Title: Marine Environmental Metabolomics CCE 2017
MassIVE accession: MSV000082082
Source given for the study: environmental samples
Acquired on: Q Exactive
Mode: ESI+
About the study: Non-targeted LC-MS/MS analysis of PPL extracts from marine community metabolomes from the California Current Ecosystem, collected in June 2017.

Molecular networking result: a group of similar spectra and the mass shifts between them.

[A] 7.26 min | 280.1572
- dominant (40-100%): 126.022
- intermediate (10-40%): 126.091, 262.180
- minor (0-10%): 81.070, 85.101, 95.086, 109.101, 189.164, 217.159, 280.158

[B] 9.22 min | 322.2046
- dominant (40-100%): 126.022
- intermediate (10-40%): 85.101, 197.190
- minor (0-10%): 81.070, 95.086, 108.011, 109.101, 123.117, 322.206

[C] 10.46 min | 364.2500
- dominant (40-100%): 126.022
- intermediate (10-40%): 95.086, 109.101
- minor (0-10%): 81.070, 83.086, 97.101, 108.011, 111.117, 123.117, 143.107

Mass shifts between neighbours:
B to C: +42.045, +C3H6
A to B: +42.047, +C3H6

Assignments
C: Neutral formula C18H37NO4S ([M+H]+); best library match Tau-C16:0, SMILES CCCCCCCCCCCCCCCC(=O)NCCS(=O)(=O)O. Branching and double-bond position are not determined by this spectrum.
B: Neutral formula C15H31NO4S ([M+H]+); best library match Tau-C13:0, SMILES CCCCCCCCCCCCC(=O)NCCS(=O)(=O)O. Branching and double-bond position are not determined by this spectrum.
A: Formula C12H25NO4S, ion [M+H]+. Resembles Tau-C10:0 (CCCCCCCCCC(=O)NCCS(=O)(=O)O) but not peak for peak; possibly an isomer.
